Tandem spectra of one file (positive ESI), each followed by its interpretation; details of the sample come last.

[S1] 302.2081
MZ=86.0966|INT=877[C5H12N+] MZ=100.0757|INT=49[C5H10NO+] MZ=118.0863|INT=83[C5H12NO2+] MZ=132.1019|INT=133[C6H14NO2+] MZ=143.1181|INT=999[C7H15N2O+]
MZ=157.1337|INT=757[C8H17N2O+] MZ=171.1129|INT=392[C8H15N2O2+] MZ=185.1287|INT=333[C9H17N2O2+] MZ=189.1231|INT=78[C8H17N2O3+] MZ=231.1704|INT=57[C11H23N2O3+]
Likely formula C14H27N3O4 ([M+H]+, ion C14H28N3O4+). RT 125 s.
Structure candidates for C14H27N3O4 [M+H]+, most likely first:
Ala-Val-Leu, CC(C)CC(NC(=O)C(NC(=O)C(C)N)C(C)C)C(=O)O (0.09)
Ala-Val-Ile, CCC(C)C(NC(=O)C(NC(=O)C(C)N)C(C)C)C(=O)O (0.06)
none of these (0.85)

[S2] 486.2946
MZ=86.0966|INT=152[C5H12N+] MZ=136.0760|INT=60[C8H10NO+] MZ=157.0975|INT=148[C7H13N2O2+] MZ=157.1336|INT=90[C8H17N2O+] MZ=185.0924|INT=152[C8H13N2O3+]
MZ=185.1286|INT=107[C9H17N2O2+] MZ=215.1394|INT=999[C10H19N2O3+] MZ=272.1607|INT=34 MZ=284.1604|INT=83[C13H22N3O4+] MZ=302.1713|INT=241[C13H24N3O5+]
Likely formula C22H39N5O7 ([M+H]+, ion C22H40N5O7+). RT 125 s.
Structure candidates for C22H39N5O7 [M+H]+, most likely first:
CC(C)CC(N)C(=O)NC(C)C(=O)NC(CO)C(=O)N1CCCC1C(=O)NC(C(=O)O)C(C)C (in silico) (0.09)
CC(C)CC(NC(=O)C(C)N)C(=O)NC(CO)C(=O)N1CCCC1C(=O)NC(C(=O)O)C(C)C (in silico) (0.03)
none of these (0.88)

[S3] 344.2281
MZ=84.0810|INT=37 MZ=86.0966|INT=304 MZ=89.0599|INT=999[C4H9O2+] MZ=116.0708|INT=298 MZ=133.0861|INT=698[C6H13O3+]
MZ=177.1126|INT=179[C8H17O4+] MZ=229.1544|INT=139 MZ=239.1509|INT=37 MZ=283.1757|INT=38 MZ=327.2019|INT=486[C14H31O8+]
Ion formula C14H34NO8+; adduct and structure open. RT 125 s.

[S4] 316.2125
MZ=81.0702|INT=54[C6H9+] MZ=84.0810|INT=36 MZ=102.0915|INT=999[C5H12NO+] MZ=115.0393|INT=40 MZ=123.1169|INT=225[C9H15+]
MZ=128.1070|INT=31 MZ=316.2123|INT=699[C16H30NO5+ precursor]
Likely formula C16H29NO5 ([M+H]+, ion C16H30NO5+). RT 127 s.
Structure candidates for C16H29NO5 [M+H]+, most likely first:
COC(=O)CCC(=O)OCCN1C(C)(C)CC(O)CC1(C)C (0.11)
CC1(C)CC(OC(=O)CCCC(=O)O)CC(C)(C)N1CCO (in silico) (0.03)
COC(=O)CCC(=O)OC1CC(C)(C)N(CCO)C(C)(C)C1 (in silico) (0.03)
none of these (0.83)

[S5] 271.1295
MZ=86.0966|INT=999[C5H12N+] MZ=112.0393|INT=585[C5H6NO2+] MZ=116.0711|INT=45[C5H10NO2+] MZ=130.0501|INT=42[C5H8NO3+] MZ=132.1019|INT=139[C6H14NO2+]
MZ=153.1385|INT=41[C9H17N2+] MZ=197.1284|INT=75[C10H17N2O2+] MZ=225.1236|INT=899[C11H17N2O3+] MZ=230.0427|INT=37 MZ=271.1308|INT=104[C12H19N2O5+ precursor]
Best ion formula, uncertain: C12H19N2O5+. Another ion of the same compound would help confirm this. RT 127 s.

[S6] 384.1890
MZ=116.0705|INT=33[C5H10NO2+] MZ=120.0811|INT=33[C8H10N+] MZ=122.0578|INT=172[C5H9NNaO+] MZ=127.0863|INT=28[C6H11N2O+] MZ=138.0527|INT=120[C5H9NNaO2+]
MZ=188.0686|INT=150[C9H11NNaO2+] MZ=251.1157|INT=82[C14H16N2NaO+] MZ=285.1204|INT=40[C14H18N2NaO3+] MZ=287.1367|INT=230[C14H20N2NaO3+] MZ=384.1899|INT=999[C19H27N3NaO4+ precursor]
Likely formula C19H27N3O4 ([M+Na]+, ion C19H27N3NaO4+). RT 129 s.
Structure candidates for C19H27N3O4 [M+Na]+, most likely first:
NCCCCC(=O)NC(Cc1ccccc1)C(=O)N1CCCC1C(=O)O (in silico) (0.16)
Val-Phe-Pro, CC(C)C(N)C(=O)NC(Cc1ccccc1)C(=O)N1CCCC1C(=O)O (0.08)
none of these (0.76)

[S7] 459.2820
MZ=86.0966|INT=999[C5H12N+] MZ=118.0865|INT=70[C5H12NO2+] MZ=156.1024|INT=50[C8H14NO2+] MZ=183.1132|INT=235[C9H15N2O2+] MZ=185.1647|INT=72[C10H21N2O+]
MZ=201.1236|INT=514[C9H17N2O3+] MZ=211.1080|INT=83[C10H15N2O3+] MZ=229.1187|INT=331[C10H17N2O4+] MZ=231.1706|INT=490[C11H23N2O3+] MZ=324.1923|INT=68[C16H26N3O4+]
Likely formula C21H38N4O7 ([M+H]+, ion C21H39N4O7+). Likely class: Polypeptides. RT 130 s.
Structure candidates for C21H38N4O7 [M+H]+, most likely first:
CC(C)CC(NC(=O)C(NC(=O)C(N)CCC(=O)O)C(C)C)C(=O)NC(C(=O)O)C(C)C (in silico) (0.16)
none of these (0.84)

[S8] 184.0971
MZ=96.0808|INT=29 MZ=110.0602|INT=84[C6H8NO+] MZ=122.0965|INT=49[C8H12N+] MZ=124.0758|INT=999[C7H10NO+] MZ=138.0915|INT=245[C8H12NO+]
MZ=166.0864|INT=284[C9H12NO2+] MZ=184.0970|INT=684[C9H14NO3+ precursor]
Likely formula C9H13NO3 ([M+H]+, ion C9H14NO3+). RT 134 s.
Structure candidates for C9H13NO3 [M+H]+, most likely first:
CC1(C)OC(=O)C2C(=O)NCCC21 (0.07)
O=C(O)CC12CCCN1C(=O)CC2 (in silico) (0.04)
none of these (0.89)

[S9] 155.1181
MZ=86.0602|INT=680[C4H8NO+] MZ=90.9478|INT=23 MZ=95.0855|INT=21 MZ=113.9638|INT=244 MZ=128.1071|INT=999[C7H14NO+]
MZ=131.9745|INT=32 MZ=155.1181|INT=184[C8H15N2O+ precursor]
Likely formula C8H14N2O ([M+H]+, ion C8H15N2O+). RT 135 s.
Structure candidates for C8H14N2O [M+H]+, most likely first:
4-propan-2-ylmorpholine-3-carbonitrile, CC(C)N1CCOCC1C#N (0.14)
2-methyl-2-morpholin-4-ylpropanenitrile, CC(C)(C#N)N1CCOCC1 (0.03)
none of these (0.83)

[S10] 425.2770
MZ=86.0967|INT=81[C5H12N+] MZ=116.0706|INT=169[C5H10NO2+] MZ=169.1338|INT=147[C9H17N2O+] MZ=183.1493|INT=520[C10H19N2O+] MZ=197.1282|INT=116[C10H17N2O2+]
MZ=211.1443|INT=999[C11H19N2O2+] MZ=215.1394|INT=50[C10H19N2O3+] MZ=282.2193|INT=55 MZ=310.2130|INT=504[C16H28N3O3+] MZ=343.1661|INT=64
Likely formula C21H36N4O5 ([M+H]+, ion C21H37N4O5+). RT 135 s.
Structure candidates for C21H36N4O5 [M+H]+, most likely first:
CC(C)CC(N)C(=O)N1CCCC1C(=O)NC(C(=O)N1CCCC1C(=O)O)C(C)C (in silico) (0.14)
CCC(C)C(N)C(=O)N1CCCC1C(=O)NC(C(=O)N1CCCC1C(=O)O)C(C)C (in silico) (0.04)
none of these (0.82)

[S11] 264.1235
MZ=107.0493|INT=355[C7H7O+] MZ=116.0708|INT=999[C5H10NO2+] MZ=218.1181|INT=78[C13H16NO2+] MZ=264.1236|INT=208[C14H18NO4+ precursor]
Likely formula C14H17NO4 ([M+H]+, ion C14H18NO4+). Likely class: Carboxylic acids and derivatives. RT 140 s.
Structure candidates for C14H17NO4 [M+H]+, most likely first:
O=C(O)C1CCCN1C(=O)CCc1ccc(O)cc1 (in silico) (0.21)
none of these (0.79)

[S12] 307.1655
MZ=124.0758|INT=33 MZ=126.0916|INT=44[C7H12NO+] MZ=136.0759|INT=128[C8H10NO+] MZ=138.0915|INT=298[C8H12NO+] MZ=152.0708|INT=160[C8H10NO2+]
MZ=164.0708|INT=999[C9H10NO2+] MZ=170.0813|INT=44[C8H12NO3+] MZ=182.0814|INT=233[C9H12NO3+] MZ=289.1549|INT=30 MZ=307.1654|INT=49[C16H23N2O4+ precursor]
Ion formula C16H23N2O4+; adduct and structure open. RT 141 s.

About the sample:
Species: Mus musculus
Acquired on: Q Exactive
Preparation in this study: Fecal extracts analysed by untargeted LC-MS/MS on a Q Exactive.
Run details: material: feces; medium: high-fat diet; treatment: BSH inactive (BSH-)
Project: BSH diet mouse fecal QE
